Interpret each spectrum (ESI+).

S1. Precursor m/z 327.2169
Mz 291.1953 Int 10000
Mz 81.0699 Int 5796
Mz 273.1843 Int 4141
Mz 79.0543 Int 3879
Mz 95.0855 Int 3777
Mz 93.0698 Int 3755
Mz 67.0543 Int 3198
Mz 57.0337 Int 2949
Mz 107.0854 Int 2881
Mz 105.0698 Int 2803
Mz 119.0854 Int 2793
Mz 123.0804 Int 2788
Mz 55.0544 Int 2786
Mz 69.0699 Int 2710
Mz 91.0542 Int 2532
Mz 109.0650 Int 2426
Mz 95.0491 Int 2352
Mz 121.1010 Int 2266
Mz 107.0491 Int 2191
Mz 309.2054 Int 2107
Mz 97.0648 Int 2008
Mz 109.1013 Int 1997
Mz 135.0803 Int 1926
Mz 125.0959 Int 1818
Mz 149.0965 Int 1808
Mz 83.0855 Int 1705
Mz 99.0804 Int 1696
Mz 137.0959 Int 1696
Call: Composition C18H31O5+; not identified further. RT 5.0 min.
Annotated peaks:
309.2054 = C18H29O4+ (loss of H2O)
291.1953 = C18H27O3+ (loss of 2 H2O)
273.1843 = C18H25O2+ (loss of 3 H2O)
149.0965 = C10H13O+
137.0959 = C9H13O+
135.0803 = C9H11O+
125.0959 = C8H13O+
123.0804 = C8H11O+
121.1010 = C9H13+
119.0854 = C9H11+
109.1013 = C8H13+
109.0650 = C7H9O+
107.0854 = C8H11+
107.0491 = C7H7O+
105.0698 = C8H9+
99.0804 = C6H11O+
97.0648 = C6H9O+
95.0855 = C7H11+
95.0491 = C6H7O+
93.0698 = C7H9+
91.0542 = C7H7+
83.0855 = C6H11+
81.0699 = C6H9+
79.0543 = C6H7+
69.0699 = C5H9+
67.0543 = C5H7+
57.0337 = C3H5O+
55.0544 = C4H7+

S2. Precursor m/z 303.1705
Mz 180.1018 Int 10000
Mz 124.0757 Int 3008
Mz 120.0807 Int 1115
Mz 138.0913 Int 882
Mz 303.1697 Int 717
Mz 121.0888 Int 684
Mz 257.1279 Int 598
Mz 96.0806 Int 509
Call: Composition C17H23N2O3+; not identified further. May be an in-source fragment. RT 5.0 min.
Annotated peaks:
303.1697 = C17H23N2O3+ precursor
257.1279 = C15H17N2O2+ (loss of C2H6O)
180.1018 = C10H14NO2+
138.0913 = C8H12NO+
124.0757 = C7H10NO+
120.0807 = C8H10N+
96.0806 = C6H10N+

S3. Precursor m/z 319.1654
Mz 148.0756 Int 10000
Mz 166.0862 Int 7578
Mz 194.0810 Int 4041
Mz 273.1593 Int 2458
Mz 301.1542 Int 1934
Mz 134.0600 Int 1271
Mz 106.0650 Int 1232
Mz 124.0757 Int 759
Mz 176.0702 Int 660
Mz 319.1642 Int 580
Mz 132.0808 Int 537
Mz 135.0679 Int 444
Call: Ion C17H23N2O4+, likely [M+H]+ of C17H22N2O4; structure open. RT 5.0 min.
Annotated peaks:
319.1642 = C17H23N2O4+ precursor
301.1542 = C17H21N2O3+ (loss of H2O)
273.1593 = C16H21N2O2+ (loss of CH2O2)
194.0810 = C10H12NO3+
176.0702 = C10H10NO2+
166.0862 = C9H12NO2+
148.0756 = C9H10NO+
134.0600 = C8H8NO+
132.0808 = C9H10N+
124.0757 = C7H10NO+
106.0650 = C7H8N+

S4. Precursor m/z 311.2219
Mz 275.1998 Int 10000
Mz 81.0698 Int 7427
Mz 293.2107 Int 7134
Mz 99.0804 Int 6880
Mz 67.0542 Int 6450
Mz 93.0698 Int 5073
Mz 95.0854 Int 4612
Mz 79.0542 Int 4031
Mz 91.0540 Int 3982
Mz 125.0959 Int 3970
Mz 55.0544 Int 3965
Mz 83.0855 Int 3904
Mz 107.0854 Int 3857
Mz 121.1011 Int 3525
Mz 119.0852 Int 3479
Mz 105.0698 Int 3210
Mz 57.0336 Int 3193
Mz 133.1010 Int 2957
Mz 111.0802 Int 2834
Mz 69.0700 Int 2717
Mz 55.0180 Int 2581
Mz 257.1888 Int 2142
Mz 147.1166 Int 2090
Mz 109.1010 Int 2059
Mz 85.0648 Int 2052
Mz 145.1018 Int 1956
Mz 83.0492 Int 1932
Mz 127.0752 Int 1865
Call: Composition C18H31O4+; not identified further. RT 5.0 min.
Annotated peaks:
293.2107 = C18H29O3+ (loss of H2O)
275.1998 = C18H27O2+ (loss of 2 H2O)
257.1888 = C18H25O+ (loss of 3 H2O)
147.1166 = C11H15+
145.1018 = C11H13+
133.1010 = C10H13+
127.0752 = C7H11O2+
125.0959 = C8H13O+
121.1011 = C9H13+
119.0852 = C9H11+
111.0802 = C7H11O+
109.1010 = C8H13+
107.0854 = C8H11+
105.0698 = C8H9+
99.0804 = C6H11O+
95.0854 = C7H11+
93.0698 = C7H9+
91.0540 = C7H7+
85.0648 = C5H9O+
83.0855 = C6H11+
83.0492 = C5H7O+
81.0698 = C6H9+
79.0542 = C6H7+
69.0700 = C5H9+
67.0542 = C5H7+
57.0336 = C3H5O+
55.0544 = C4H7+
55.0180 = C3H3O+

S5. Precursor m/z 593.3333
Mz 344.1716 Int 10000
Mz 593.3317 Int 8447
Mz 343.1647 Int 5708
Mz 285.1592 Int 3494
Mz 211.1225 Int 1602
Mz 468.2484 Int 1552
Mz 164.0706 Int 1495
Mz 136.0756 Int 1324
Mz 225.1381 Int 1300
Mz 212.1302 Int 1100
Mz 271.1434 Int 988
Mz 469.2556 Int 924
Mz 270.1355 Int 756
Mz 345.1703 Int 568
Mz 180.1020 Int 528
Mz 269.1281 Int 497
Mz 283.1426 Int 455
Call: Composition C31H46N4NaO6+; not identified further. Another ion of the same compound would help confirm this. RT 5.0 min.
Annotated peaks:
593.3317 = C31H46N4NaO6+ precursor
469.2556 = C26H38NaO6+
344.1716 = C20H23N3NaO+
343.1647 = C19H23N2O4+
285.1592 = C17H21N2O2+
271.1434 = C16H19N2O2+
269.1281 = C16H17N2O2+
225.1381 = C15H17N2+
212.1302 = C14H16N2+•
211.1225 = C14H15N2+
180.1020 = C10H14NO2+
164.0706 = C9H10NO2+
136.0756 = C8H10NO+

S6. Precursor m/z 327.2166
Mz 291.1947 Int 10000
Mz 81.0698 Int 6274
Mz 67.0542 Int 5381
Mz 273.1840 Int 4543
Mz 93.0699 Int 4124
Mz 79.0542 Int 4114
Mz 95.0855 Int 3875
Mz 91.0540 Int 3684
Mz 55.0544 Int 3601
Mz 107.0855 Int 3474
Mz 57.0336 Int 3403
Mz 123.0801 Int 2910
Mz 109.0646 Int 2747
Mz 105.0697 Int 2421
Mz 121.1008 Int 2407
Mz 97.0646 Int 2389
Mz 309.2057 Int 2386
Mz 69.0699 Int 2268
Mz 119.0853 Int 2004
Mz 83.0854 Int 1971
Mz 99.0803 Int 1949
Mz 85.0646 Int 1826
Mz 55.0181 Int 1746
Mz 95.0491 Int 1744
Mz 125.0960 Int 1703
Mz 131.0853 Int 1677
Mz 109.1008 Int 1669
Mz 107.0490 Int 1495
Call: Composition C18H31O5+; not identified further. RT 5.0 min.
Annotated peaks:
309.2057 = C18H29O4+ (loss of H2O)
291.1947 = C18H27O3+ (loss of 2 H2O)
273.1840 = C18H25O2+ (loss of 3 H2O)
131.0853 = C10H11+
125.0960 = C8H13O+
123.0801 = C8H11O+
121.1008 = C9H13+
119.0853 = C9H11+
109.1008 = C8H13+
109.0646 = C7H9O+
107.0855 = C8H11+
107.0490 = C7H7O+
105.0697 = C8H9+
99.0803 = C6H11O+
97.0646 = C6H9O+
95.0855 = C7H11+
95.0491 = C6H7O+
93.0699 = C7H9+
91.0540 = C7H7+
85.0646 = C5H9O+
83.0854 = C6H11+
81.0698 = C6H9+
79.0542 = C6H7+
69.0699 = C5H9+
67.0542 = C5H7+
57.0336 = C3H5O+
55.0544 = C4H7+
55.0181 = C3H3O+

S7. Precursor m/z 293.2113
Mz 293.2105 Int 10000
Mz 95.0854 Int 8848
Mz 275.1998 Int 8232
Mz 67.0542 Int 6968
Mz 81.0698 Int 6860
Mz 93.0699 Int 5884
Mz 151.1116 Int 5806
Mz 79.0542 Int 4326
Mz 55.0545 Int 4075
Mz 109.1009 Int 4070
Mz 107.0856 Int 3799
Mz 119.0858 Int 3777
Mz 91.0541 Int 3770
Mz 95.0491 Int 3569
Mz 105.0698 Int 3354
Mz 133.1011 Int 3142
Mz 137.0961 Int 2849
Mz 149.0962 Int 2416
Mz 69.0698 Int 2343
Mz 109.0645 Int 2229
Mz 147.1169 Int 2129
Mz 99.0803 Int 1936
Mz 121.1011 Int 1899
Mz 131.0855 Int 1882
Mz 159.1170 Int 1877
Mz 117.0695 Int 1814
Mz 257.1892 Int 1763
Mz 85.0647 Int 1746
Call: Composition C18H29O3+; not identified further. Likely class: Fatty Acyls. RT 5.0 min.
Annotated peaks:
293.2105 = C18H29O3+ precursor
275.1998 = C18H27O2+ (loss of H2O)
257.1892 = C18H25O+ (loss of 2 H2O)
159.1170 = C12H15+
151.1116 = C10H15O+
149.0962 = C10H13O+
147.1169 = C11H15+
137.0961 = C9H13O+
133.1011 = C10H13+
131.0855 = C10H11+
121.1011 = C9H13+
119.0858 = C9H11+
117.0695 = C9H9+
109.1009 = C8H13+
109.0645 = C7H9O+
107.0856 = C8H11+
105.0698 = C8H9+
99.0803 = C6H11O+
95.0854 = C7H11+
95.0491 = C6H7O+
93.0699 = C7H9+
91.0541 = C7H7+
85.0647 = C5H9O+
81.0698 = C6H9+
79.0542 = C6H7+
69.0698 = C5H9+
67.0542 = C5H7+
55.0545 = C4H7+

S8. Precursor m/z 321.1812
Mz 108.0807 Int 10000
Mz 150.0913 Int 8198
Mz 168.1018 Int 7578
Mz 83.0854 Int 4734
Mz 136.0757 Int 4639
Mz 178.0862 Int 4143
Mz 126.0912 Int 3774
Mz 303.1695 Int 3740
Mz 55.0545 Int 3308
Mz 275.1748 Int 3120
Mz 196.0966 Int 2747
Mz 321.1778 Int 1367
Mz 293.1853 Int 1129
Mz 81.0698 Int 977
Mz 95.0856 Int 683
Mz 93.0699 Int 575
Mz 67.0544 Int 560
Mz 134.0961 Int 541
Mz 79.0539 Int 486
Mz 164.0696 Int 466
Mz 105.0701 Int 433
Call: Ion C17H25N2O4+, likely [M+H]+ of C17H24N2O4; structure open. RT 5.1 min.
Annotated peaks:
321.1778 = C17H25N2O4+ precursor
303.1695 = C17H23N2O3+ (loss of H2O)
293.1853 = C16H25N2O3+ (loss of CO)
275.1748 = C16H23N2O2+ (loss of CH2O2)
196.0966 = C10H14NO3+
178.0862 = C10H12NO2+
168.1018 = C9H14NO2+
164.0696 = C9H10NO2+
150.0913 = C9H12NO+
136.0757 = C8H10NO+
134.0961 = C9H12N+
126.0912 = C7H12NO+
108.0807 = C7H10N+
105.0701 = C8H9+
95.0856 = C7H11+
93.0699 = C7H9+
83.0854 = C6H11+
81.0698 = C6H9+
79.0539 = C6H7+
67.0544 = C5H7+
55.0545 = C4H7+

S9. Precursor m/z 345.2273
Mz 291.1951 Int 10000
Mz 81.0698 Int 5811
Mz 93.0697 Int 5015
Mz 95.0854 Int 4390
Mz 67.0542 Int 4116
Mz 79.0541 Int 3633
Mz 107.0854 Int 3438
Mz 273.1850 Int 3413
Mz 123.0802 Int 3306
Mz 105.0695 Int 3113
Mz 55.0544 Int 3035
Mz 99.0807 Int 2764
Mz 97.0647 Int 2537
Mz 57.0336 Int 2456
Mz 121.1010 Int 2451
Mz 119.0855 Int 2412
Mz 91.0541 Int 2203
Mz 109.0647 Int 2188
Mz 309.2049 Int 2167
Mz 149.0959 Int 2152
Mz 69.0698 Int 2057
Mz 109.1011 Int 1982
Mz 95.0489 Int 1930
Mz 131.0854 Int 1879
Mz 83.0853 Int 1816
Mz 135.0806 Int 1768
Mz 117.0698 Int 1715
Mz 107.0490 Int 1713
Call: Ion C18H33O6+, likely [M+H]+ of C18H32O6; structure open. RT 5.1 min.
Annotated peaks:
309.2049 = C18H29O4+ (loss of 2 H2O)
291.1951 = C18H27O3+ (loss of 3 H2O)
273.1850 = C18H25O2+ (loss of H8O4)
149.0959 = C10H13O+
135.0806 = C9H11O+
131.0854 = C10H11+
123.0802 = C8H11O+
121.1010 = C9H13+
119.0855 = C9H11+
117.0698 = C9H9+
109.1011 = C8H13+
109.0647 = C7H9O+
107.0854 = C8H11+
107.0490 = C7H7O+
105.0695 = C8H9+
99.0807 = C6H11O+
97.0647 = C6H9O+
95.0854 = C7H11+
95.0489 = C6H7O+
93.0697 = C7H9+
91.0541 = C7H7+
83.0853 = C6H11+
81.0698 = C6H9+
79.0541 = C6H7+
69.0698 = C5H9+
67.0542 = C5H7+
57.0336 = C3H5O+
55.0544 = C4H7+
Candidates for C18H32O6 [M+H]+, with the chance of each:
delta14-10-PhytoF, CCC(O)C=CC1OC(C(O)CCCCCCCC(=O)O)CC1O (0.07)
FA 18:2+4O, CCC(O)C1CC(O)C(C=CC(O)CCCCCCCC(=O)O)O1 (0.06)
delta10-13-PhytoF, CCC1OC(C(O)C=CC(O)CCCCCCCC(=O)O)CC1O (0.04)
delta14-9-PhytoF, CCC(O)C=CC(O)C1CC(O)C(CCCCCCCC(=O)O)O1 (0.04)
other (0.79)

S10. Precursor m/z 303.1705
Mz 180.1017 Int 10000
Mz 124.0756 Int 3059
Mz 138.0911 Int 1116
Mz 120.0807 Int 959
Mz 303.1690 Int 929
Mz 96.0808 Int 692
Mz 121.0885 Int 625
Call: Composition C17H23N2O3+; not identified further. May be an in-source fragment. RT 5.1 min.
Annotated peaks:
303.1690 = C17H23N2O3+ precursor
180.1017 = C10H14NO2+
138.0911 = C8H12NO+
124.0756 = C7H10NO+
120.0807 = C8H10N+
96.0808 = C6H10N+

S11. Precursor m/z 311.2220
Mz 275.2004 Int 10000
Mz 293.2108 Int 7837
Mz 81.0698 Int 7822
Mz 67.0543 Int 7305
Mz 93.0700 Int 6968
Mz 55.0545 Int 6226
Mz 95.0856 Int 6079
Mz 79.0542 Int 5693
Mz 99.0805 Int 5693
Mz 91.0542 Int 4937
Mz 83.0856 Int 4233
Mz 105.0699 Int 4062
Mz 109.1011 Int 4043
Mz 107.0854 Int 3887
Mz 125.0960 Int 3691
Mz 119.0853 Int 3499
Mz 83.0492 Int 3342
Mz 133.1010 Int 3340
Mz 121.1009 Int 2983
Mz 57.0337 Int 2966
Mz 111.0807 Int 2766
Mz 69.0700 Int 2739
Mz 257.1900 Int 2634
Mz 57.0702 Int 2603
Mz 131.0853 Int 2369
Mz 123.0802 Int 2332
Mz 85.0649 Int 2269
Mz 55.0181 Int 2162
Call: Composition C18H31O4+; not identified further. RT 5.1 min.
Annotated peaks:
293.2108 = C18H29O3+ (loss of H2O)
275.2004 = C18H27O2+ (loss of 2 H2O)
257.1900 = C18H25O+ (loss of 3 H2O)
133.1010 = C10H13+
131.0853 = C10H11+
125.0960 = C8H13O+
123.0802 = C8H11O+
121.1009 = C9H13+
119.0853 = C9H11+
111.0807 = C7H11O+
109.1011 = C8H13+
107.0854 = C8H11+
105.0699 = C8H9+
99.0805 = C6H11O+
95.0856 = C7H11+
93.0700 = C7H9+
91.0542 = C7H7+
85.0649 = C5H9O+
83.0856 = C6H11+
83.0492 = C5H7O+
81.0698 = C6H9+
79.0542 = C6H7+
69.0700 = C5H9+
67.0543 = C5H7+
57.0702 = C4H9+
57.0337 = C3H5O+
55.0545 = C4H7+
55.0181 = C3H3O+

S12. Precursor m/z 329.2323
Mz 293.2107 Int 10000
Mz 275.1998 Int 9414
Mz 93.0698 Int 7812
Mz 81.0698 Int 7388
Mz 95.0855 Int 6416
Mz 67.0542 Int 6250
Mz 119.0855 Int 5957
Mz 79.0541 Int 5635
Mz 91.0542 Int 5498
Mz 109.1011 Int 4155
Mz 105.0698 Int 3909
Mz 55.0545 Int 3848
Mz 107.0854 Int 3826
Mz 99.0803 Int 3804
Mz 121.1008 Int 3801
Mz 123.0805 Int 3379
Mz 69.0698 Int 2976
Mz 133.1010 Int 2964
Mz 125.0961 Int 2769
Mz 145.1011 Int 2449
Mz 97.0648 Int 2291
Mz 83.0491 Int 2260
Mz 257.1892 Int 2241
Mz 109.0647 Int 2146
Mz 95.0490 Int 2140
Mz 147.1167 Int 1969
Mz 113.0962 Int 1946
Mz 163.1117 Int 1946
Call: Composition C18H33O5+; not identified further. Likely class: Fatty Acyls. RT 5.1 min.
Annotated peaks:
293.2107 = C18H29O3+ (loss of 2 H2O)
275.1998 = C18H27O2+ (loss of 3 H2O)
257.1892 = C18H25O+ (loss of H8O4)
163.1117 = C11H15O+
147.1167 = C11H15+
145.1011 = C11H13+
133.1010 = C10H13+
125.0961 = C8H13O+
123.0805 = C8H11O+
121.1008 = C9H13+
119.0855 = C9H11+
113.0962 = C7H13O+
109.1011 = C8H13+
109.0647 = C7H9O+
107.0854 = C8H11+
105.0698 = C8H9+
99.0803 = C6H11O+
97.0648 = C6H9O+
95.0855 = C7H11+
95.0490 = C6H7O+
93.0698 = C7H9+
91.0542 = C7H7+
83.0491 = C5H7O+
81.0698 = C6H9+
79.0541 = C6H7+
69.0698 = C5H9+
67.0542 = C5H7+
55.0545 = C4H7+

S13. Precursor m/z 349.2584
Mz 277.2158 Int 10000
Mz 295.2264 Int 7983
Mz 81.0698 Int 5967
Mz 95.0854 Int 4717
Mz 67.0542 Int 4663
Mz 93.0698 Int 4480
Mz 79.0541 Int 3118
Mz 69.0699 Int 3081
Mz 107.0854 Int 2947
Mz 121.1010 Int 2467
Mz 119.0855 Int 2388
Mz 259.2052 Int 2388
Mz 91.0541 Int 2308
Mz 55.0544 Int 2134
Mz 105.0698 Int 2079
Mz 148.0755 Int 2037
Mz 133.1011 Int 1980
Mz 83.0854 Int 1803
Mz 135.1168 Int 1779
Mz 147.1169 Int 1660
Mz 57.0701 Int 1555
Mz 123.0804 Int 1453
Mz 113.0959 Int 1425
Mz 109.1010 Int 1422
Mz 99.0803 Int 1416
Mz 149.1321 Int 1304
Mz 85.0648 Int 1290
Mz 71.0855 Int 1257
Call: Ion C18H37O6+, likely [M+H]+ of C18H36O6; structure open. Likely class: Fatty Acyls. RT 5.1 min.
Annotated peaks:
295.2264 = C18H31O3+ (loss of 3 H2O)
277.2158 = C18H29O2+ (loss of H8O4)
259.2052 = C18H27O+ (loss of H10O5)
149.1321 = C11H17+
147.1169 = C11H15+
135.1168 = C10H15+
133.1011 = C10H13+
123.0804 = C8H11O+
121.1010 = C9H13+
119.0855 = C9H11+
113.0959 = C7H13O+
109.1010 = C8H13+
107.0854 = C8H11+
105.0698 = C8H9+
99.0803 = C6H11O+
95.0854 = C7H11+
93.0698 = C7H9+
91.0541 = C7H7+
85.0648 = C5H9O+
83.0854 = C6H11+
81.0698 = C6H9+
79.0541 = C6H7+
71.0855 = C5H11+
69.0699 = C5H9+
67.0542 = C5H7+
57.0701 = C4H9+
55.0544 = C4H7+
Candidates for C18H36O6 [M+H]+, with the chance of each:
9,10,12,13-Tetrahydroxyoctadecanoic acid, CCCCCC(O)C(O)CC(O)C(O)CCCCCCCC(=O)O (0.19)
O=C(O)CCCCCCCC(O)CCC(O)C(O)CCCCCO (in silico) (0.05)
other (0.76)

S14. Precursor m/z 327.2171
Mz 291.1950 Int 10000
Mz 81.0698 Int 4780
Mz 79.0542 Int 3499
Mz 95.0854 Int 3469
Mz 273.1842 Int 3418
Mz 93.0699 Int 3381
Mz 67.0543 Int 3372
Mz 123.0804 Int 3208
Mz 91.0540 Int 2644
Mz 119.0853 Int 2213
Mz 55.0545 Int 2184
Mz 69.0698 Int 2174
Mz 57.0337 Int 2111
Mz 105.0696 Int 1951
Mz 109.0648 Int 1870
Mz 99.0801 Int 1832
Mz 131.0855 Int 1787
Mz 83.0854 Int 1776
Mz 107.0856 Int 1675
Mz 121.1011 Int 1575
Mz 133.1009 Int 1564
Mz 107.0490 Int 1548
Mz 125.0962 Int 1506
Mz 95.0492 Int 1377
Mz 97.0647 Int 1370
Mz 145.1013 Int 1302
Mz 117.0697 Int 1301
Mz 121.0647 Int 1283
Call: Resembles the [M+H-H2O]+ spectrum of FA 18:2;O3 (m/z 311.2217); the precursor differs by +O. That gives C18H31O5+. Reads as an extra oxygen (hydroxylated or oxidized form). Treat the relationship as a lead only. RT 5.1 min.
Annotated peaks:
291.1950 = C18H27O3+ (loss of 2 H2O)
273.1842 = C18H25O2+ (loss of 3 H2O)
145.1013 = C11H13+
133.1009 = C10H13+
131.0855 = C10H11+
125.0962 = C8H13O+
123.0804 = C8H11O+
121.1011 = C9H13+
121.0647 = C8H9O+
119.0853 = C9H11+
117.0697 = C9H9+
109.0648 = C7H9O+
107.0856 = C8H11+
107.0490 = C7H7O+
105.0696 = C8H9+
99.0801 = C6H11O+
97.0647 = C6H9O+
95.0854 = C7H11+
95.0492 = C6H7O+
93.0699 = C7H9+
91.0540 = C7H7+
83.0854 = C6H11+
81.0698 = C6H9+
79.0542 = C6H7+
69.0698 = C5H9+
67.0543 = C5H7+
55.0545 = C4H7+

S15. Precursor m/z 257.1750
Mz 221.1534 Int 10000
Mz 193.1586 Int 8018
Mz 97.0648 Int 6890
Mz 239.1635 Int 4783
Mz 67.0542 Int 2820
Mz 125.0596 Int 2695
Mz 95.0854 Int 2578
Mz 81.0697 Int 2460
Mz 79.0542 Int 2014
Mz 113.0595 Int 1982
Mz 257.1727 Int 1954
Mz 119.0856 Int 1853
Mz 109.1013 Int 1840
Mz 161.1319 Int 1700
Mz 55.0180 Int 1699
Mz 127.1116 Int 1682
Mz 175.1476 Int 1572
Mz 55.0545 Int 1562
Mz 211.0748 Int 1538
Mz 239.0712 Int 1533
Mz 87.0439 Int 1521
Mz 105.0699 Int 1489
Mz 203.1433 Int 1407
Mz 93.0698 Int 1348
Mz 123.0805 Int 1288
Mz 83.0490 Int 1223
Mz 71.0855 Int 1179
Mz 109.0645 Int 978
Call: Composition C14H25O4+; not identified further. RT 5.1 min.
Annotated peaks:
257.1727 = C14H25O4+ precursor
239.1635 = C14H23O3+ (loss of H2O)
221.1534 = C14H21O2+ (loss of 2 H2O)
203.1433 = C14H19O+ (loss of 3 H2O)
193.1586 = C13H21O+ (loss of CH2O2 + H2O)
175.1476 = C13H19+ (loss of CH6O4)
161.1319 = C12H17+ (loss of C2H8O4)
127.1116 = C8H15O+
125.0596 = C7H9O2+
123.0805 = C8H11O+
119.0856 = C9H11+
113.0595 = C6H9O2+
109.1013 = C8H13+
109.0645 = C7H9O+
105.0699 = C8H9+
97.0648 = C6H9O+
95.0854 = C7H11+
93.0698 = C7H9+
87.0439 = C4H7O2+
83.0490 = C5H7O+
81.0697 = C6H9+
79.0542 = C6H7+
71.0855 = C5H11+
67.0542 = C5H7+
55.0545 = C4H7+
55.0180 = C3H3O+

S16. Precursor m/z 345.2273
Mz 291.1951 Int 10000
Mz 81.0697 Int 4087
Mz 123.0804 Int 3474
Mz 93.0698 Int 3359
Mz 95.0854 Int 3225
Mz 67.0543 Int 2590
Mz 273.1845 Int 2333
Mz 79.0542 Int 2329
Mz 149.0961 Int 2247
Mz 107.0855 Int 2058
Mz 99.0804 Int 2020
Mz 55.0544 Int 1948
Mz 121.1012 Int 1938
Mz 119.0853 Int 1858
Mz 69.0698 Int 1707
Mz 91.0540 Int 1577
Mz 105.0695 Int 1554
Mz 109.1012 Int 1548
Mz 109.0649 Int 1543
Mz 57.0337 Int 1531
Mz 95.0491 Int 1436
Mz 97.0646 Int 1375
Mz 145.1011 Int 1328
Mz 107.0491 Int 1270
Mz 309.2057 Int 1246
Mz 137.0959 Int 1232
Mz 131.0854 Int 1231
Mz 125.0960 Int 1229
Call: Ion C18H33O6+, likely [M+H]+ of C18H32O6; structure open. RT 5.1 min.
Annotated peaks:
309.2057 = C18H29O4+ (loss of 2 H2O)
291.1951 = C18H27O3+ (loss of 3 H2O)
273.1845 = C18H25O2+ (loss of H8O4)
149.0961 = C10H13O+
145.1011 = C11H13+
137.0959 = C9H13O+
131.0854 = C10H11+
125.0960 = C8H13O+
123.0804 = C8H11O+
121.1012 = C9H13+
119.0853 = C9H11+
109.1012 = C8H13+
109.0649 = C7H9O+
107.0855 = C8H11+
107.0491 = C7H7O+
105.0695 = C8H9+
99.0804 = C6H11O+
97.0646 = C6H9O+
95.0854 = C7H11+
95.0491 = C6H7O+
93.0698 = C7H9+
91.0540 = C7H7+
81.0697 = C6H9+
79.0542 = C6H7+
69.0698 = C5H9+
67.0543 = C5H7+
57.0337 = C3H5O+
55.0544 = C4H7+
Candidates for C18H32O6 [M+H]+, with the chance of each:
delta14-10-PhytoF, CCC(O)C=CC1OC(C(O)CCCCCCCC(=O)O)CC1O (0.07)
FA 18:2+4O, CCC(O)C1CC(O)C(C=CC(O)CCCCCCCC(=O)O)O1 (0.06)
delta10-13-PhytoF, CCC1OC(C(O)C=CC(O)CCCCCCCC(=O)O)CC1O (0.04)
delta14-9-PhytoF, CCC(O)C=CC(O)C1CC(O)C(CCCCCCCC(=O)O)O1 (0.04)
other (0.79)

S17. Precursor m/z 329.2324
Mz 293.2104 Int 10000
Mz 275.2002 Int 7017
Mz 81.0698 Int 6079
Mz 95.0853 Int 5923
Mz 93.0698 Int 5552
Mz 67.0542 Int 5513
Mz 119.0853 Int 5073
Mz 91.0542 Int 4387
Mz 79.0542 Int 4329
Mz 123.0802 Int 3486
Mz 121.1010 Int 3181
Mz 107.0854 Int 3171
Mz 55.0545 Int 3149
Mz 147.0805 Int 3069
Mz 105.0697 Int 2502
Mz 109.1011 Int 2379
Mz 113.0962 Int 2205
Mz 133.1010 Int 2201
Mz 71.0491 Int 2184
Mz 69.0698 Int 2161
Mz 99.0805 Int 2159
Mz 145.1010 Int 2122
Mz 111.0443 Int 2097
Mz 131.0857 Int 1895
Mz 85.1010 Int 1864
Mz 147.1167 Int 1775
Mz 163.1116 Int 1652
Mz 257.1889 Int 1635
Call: Composition C18H33O5+; not identified further. Likely class: Fatty Acyls. RT 5.1 min.
Annotated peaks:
293.2104 = C18H29O3+ (loss of 2 H2O)
275.2002 = C18H27O2+ (loss of 3 H2O)
257.1889 = C18H25O+ (loss of H8O4)
163.1116 = C11H15O+
147.1167 = C11H15+
147.0805 = C10H11O+
145.1010 = C11H13+
133.1010 = C10H13+
131.0857 = C10H11+
123.0802 = C8H11O+
121.1010 = C9H13+
119.0853 = C9H11+
113.0962 = C7H13O+
111.0443 = C6H7O2+
109.1011 = C8H13+
107.0854 = C8H11+
105.0697 = C8H9+
99.0805 = C6H11O+
95.0853 = C7H11+
93.0698 = C7H9+
91.0542 = C7H7+
85.1010 = C6H13+
81.0698 = C6H9+
79.0542 = C6H7+
71.0491 = C4H7O+
69.0698 = C5H9+
67.0542 = C5H7+
55.0545 = C4H7+

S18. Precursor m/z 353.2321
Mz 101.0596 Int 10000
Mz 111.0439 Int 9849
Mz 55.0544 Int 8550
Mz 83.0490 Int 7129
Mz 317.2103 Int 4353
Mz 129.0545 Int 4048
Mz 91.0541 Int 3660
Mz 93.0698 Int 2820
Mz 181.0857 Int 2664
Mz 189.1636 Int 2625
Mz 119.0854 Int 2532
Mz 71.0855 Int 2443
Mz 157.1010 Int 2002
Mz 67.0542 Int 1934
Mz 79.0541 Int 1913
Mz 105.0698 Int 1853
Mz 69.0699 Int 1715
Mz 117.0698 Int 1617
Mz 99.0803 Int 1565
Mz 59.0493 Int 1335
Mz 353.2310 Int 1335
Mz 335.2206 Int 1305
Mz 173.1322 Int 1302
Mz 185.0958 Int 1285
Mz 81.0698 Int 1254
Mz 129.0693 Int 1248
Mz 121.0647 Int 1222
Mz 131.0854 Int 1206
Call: Composition C20H33O5+; not identified further. RT 5.1 min.
Annotated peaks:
353.2310 = C20H33O5+ precursor
335.2206 = C20H31O4+ (loss of H2O)
317.2103 = C20H29O3+ (loss of 2 H2O)
189.1636 = C14H21+
185.0958 = C13H13O+
181.0857 = C10H13O3+
173.1322 = C13H17+
157.1010 = C12H13+
131.0854 = C10H11+
129.0693 = C10H9+
129.0545 = C6H9O3+
121.0647 = C8H9O+
119.0854 = C9H11+
117.0698 = C9H9+
111.0439 = C6H7O2+
105.0698 = C8H9+
101.0596 = C5H9O2+
99.0803 = C6H11O+
93.0698 = C7H9+
91.0541 = C7H7+
83.0490 = C5H7O+
81.0698 = C6H9+
79.0541 = C6H7+
71.0855 = C5H11+
69.0699 = C5H9+
67.0542 = C5H7+
59.0493 = C3H7O+
55.0544 = C4H7+

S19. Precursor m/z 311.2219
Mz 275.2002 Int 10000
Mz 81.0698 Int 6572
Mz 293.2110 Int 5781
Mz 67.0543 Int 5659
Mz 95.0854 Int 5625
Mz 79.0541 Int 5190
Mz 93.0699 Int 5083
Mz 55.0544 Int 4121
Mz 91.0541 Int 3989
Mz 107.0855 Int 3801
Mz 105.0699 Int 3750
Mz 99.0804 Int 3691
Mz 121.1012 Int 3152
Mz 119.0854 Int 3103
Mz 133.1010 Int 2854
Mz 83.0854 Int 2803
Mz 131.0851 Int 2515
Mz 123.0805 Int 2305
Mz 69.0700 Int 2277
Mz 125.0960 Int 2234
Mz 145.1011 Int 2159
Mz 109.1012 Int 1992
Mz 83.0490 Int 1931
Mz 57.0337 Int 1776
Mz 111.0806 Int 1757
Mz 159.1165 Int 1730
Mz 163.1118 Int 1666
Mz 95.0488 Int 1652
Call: Composition C18H31O4+; not identified further. RT 5.1 min.
Annotated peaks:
293.2110 = C18H29O3+ (loss of H2O)
275.2002 = C18H27O2+ (loss of 2 H2O)
163.1118 = C11H15O+
159.1165 = C12H15+
145.1011 = C11H13+
133.1010 = C10H13+
131.0851 = C10H11+
125.0960 = C8H13O+
123.0805 = C8H11O+
121.1012 = C9H13+
119.0854 = C9H11+
111.0806 = C7H11O+
109.1012 = C8H13+
107.0855 = C8H11+
105.0699 = C8H9+
99.0804 = C6H11O+
95.0854 = C7H11+
95.0488 = C6H7O+
93.0699 = C7H9+
91.0541 = C7H7+
83.0854 = C6H11+
83.0490 = C5H7O+
81.0698 = C6H9+
79.0541 = C6H7+
69.0700 = C5H9+
67.0543 = C5H7+
57.0337 = C3H5O+
55.0544 = C4H7+

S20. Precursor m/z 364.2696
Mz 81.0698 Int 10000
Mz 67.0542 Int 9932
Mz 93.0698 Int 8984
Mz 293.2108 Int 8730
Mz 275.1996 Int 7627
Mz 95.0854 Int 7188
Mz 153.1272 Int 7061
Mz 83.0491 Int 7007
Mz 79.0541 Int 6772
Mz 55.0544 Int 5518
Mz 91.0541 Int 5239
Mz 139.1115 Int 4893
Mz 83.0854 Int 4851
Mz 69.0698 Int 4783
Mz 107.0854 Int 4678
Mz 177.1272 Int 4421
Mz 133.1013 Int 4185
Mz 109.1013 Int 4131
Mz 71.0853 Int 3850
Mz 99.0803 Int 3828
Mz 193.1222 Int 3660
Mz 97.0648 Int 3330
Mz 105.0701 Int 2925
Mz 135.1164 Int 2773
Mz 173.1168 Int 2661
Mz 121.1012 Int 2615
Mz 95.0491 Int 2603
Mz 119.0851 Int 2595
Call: Ion C18H38NO6+, likely [M+NH4]+ of C18H34O6; structure open. RT 5.1 min.
Annotated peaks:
293.2108 = C18H29O3+ (loss of H9NO3)
275.1996 = C18H27O2+ (loss of H11NO4)
193.1222 = C12H17O2+
177.1272 = C12H17O+
173.1168 = C9H17O3+
153.1272 = C10H17O+
139.1115 = C9H15O+
135.1164 = C10H15+
133.1013 = C10H13+
121.1012 = C9H13+
119.0851 = C9H11+
109.1013 = C8H13+
107.0854 = C8H11+
105.0701 = C8H9+
99.0803 = C6H11O+
97.0648 = C6H9O+
95.0854 = C7H11+
95.0491 = C6H7O+
93.0698 = C7H9+
91.0541 = C7H7+
83.0854 = C6H11+
83.0491 = C5H7O+
81.0698 = C6H9+
79.0541 = C6H7+
71.0853 = C5H11+
69.0698 = C5H9+
67.0542 = C5H7+
55.0544 = C4H7+

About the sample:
Source: Mus musculus
Mass spectrometer: Q Exactive
Study: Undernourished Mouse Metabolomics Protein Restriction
